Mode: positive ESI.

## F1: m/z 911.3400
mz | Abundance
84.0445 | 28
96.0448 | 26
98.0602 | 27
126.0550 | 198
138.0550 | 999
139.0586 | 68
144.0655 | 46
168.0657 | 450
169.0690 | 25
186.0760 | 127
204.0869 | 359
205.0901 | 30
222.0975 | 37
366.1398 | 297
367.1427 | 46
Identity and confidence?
Putatively Glycan Man3b (C34H58N2O26, [M+H]+): CC(=O)NC1C(O)OC(CO)C(OC2OC(CO)C(OC3OC(COC4OC(CO)C(O)C(OC5OC(CO)C(O)C(O)C5O)C4O)C(O)C(O)C3O)C(O)C2NC(C)=O)C1O Could also be Glycan Man3a (CC(=O)NC1C(O)OC(CO)C(OC2OC(CO)C(OC3OC(COC4OC(CO)C(O)C(O)C4O)C(O)C(OC4OC(CO)C(O)C(O)C4O)C3O)C(O)C2NC(C)=O)C1O). It comes off at 22 s.
Assigned peaks: 126.0550 C6H8NO2+; 138.0550 C7H8NO2+; 168.0657 C8H10NO3+; 186.0760 C8H12NO4+; 204.0869 C8H14NO5+; 366.1398 C14H24NO10+

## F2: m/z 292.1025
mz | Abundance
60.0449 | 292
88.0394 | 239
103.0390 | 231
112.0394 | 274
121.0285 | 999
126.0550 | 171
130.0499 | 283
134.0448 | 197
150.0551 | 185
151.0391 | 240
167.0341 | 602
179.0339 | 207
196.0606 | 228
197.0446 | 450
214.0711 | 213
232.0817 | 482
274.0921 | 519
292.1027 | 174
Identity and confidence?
Composition C11H18NO8+; not identified further. Likely class: Organooxygen compounds. (p = 1.00). It comes off at 23 s.
Assigned peaks: 60.0449 C2H6NO+; 88.0394 C3H6NO2+; 103.0390 C4H7O3+; 112.0394 C5H6NO2+; 121.0285 C7H5O2+; 126.0550 C6H8NO2+; 130.0499 C5H8NO3+; 134.0448 C4H8NO4+; 150.0551 C8H8NO2+; 151.0391 C8H7O3+; 167.0341 C8H7O4+; 179.0339 C9H7O4+; 196.0606 C9H10NO4+ (loss of C2H8O4); 197.0446 C9H9O5+ (loss of C2H9NO3); 214.0711 C9H12NO5+ (loss of C2H6O3); 232.0817 C9H14NO6+ (loss of C2H4O2); 274.0921 C11H16NO7+ (loss of H2O); 292.1027 precursor

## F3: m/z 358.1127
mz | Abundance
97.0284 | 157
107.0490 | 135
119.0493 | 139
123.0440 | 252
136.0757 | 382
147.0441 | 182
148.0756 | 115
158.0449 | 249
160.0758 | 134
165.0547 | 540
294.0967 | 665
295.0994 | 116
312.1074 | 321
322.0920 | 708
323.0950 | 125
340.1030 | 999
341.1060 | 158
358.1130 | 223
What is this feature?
C15H20NO9+; most likely C15H19NO9 as [M+H]+. No structure assigned. Likely class: Carboxylic acids and derivatives. (p = 0.97). It comes off at 24 s.
Chance of each structure for C15H19NO9 [M+H]+: O=C(O)C(Cc1ccc(O)cc1)NC(=O)C1OC(O)C(O)C(O)C1O (in silico), p=16%; none of these, p=84%
Assigned peaks: 97.0284 C5H5O2+; 107.0490 C7H7O+; 119.0493 C8H7O+; 123.0440 C7H7O2+; 136.0757 C8H10NO+; 147.0441 C9H7O2+; 148.0756 C9H10NO+; 158.0449 C6H8NO4+; 160.0758 C10H10NO+; 165.0547 C9H9O3+; 294.0967 C14H16NO6+ (loss of CH2O2 + H2O); 312.1074 C14H18NO7+ (loss of CH2O2); 322.0920 C15H16NO7+ (loss of 2 H2O); 340.1030 C15H18NO8+ (loss of H2O); 358.1130 precursor

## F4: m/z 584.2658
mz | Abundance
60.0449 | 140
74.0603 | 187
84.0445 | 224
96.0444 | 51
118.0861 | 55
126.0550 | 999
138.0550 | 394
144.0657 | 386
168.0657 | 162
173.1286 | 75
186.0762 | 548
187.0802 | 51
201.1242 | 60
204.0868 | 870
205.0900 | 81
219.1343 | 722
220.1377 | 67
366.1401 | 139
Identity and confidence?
C23H42N3O14+; most likely C23H41N3O14 as [M+H]+. No structure assigned. (p = 0.97). It comes off at 25 s.
Assigned peaks: 60.0449 C2H6NO+; 74.0603 C3H8NO+; 84.0445 C4H6NO+; 96.0444 C5H6NO+; 118.0861 C5H12NO2+; 126.0550 C6H8NO2+; 138.0550 C7H8NO2+; 144.0657 C6H10NO3+; 168.0657 C8H10NO3+; 173.1286 C8H17N2O2+; 186.0762 C8H12NO4+; 201.1242 C9H17N2O3+; 204.0868 C8H14NO5+; 219.1343 C9H19N2O4+; 366.1401 C14H24NO10+

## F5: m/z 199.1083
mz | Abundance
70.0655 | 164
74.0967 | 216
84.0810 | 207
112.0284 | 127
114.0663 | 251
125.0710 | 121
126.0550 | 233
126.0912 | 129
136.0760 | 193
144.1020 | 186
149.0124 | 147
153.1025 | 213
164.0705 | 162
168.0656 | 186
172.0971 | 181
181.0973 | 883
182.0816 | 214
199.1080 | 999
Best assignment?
Composition C9H15N2O3+; not identified further. (p = 0.97). It comes off at 26 s.
Assigned peaks: 70.0655 C4H8N+; 74.0967 C4H12N+; 84.0810 C5H10N+; 125.0710 C6H9N2O+ (loss of C3H6O2); 126.0550 C6H8NO2+ (loss of C3H7NO); 126.0912 C7H12NO+ (loss of C2H3NO2); 136.0760 C8H10NO+ (loss of CH5NO2); 144.1020 C7H14NO2+ (loss of C2HNO); 153.1025 C8H13N2O+ (loss of CH2O2); 164.0705 C9H10NO2+ (loss of H2O + NH3); 168.0656 C8H10NO3+ (loss of CH5N); 172.0971 C8H14NO3+ (loss of HCN); 181.0973 C9H13N2O2+ (loss of H2O); 182.0816 C9H12NO3+ (loss of NH3); 199.1080 precursor

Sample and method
Source: Homo sapiens
Mass spectrometer: Q Exactive
Study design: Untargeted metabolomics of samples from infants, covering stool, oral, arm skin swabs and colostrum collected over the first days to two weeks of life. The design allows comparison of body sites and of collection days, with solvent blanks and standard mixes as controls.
Sample: method: C18 reverse phase, positive ESI, Q Exactive; extract: ethanol-water (9:1); material: feces
Tags: SEED, untargeted metabolomics, fecal
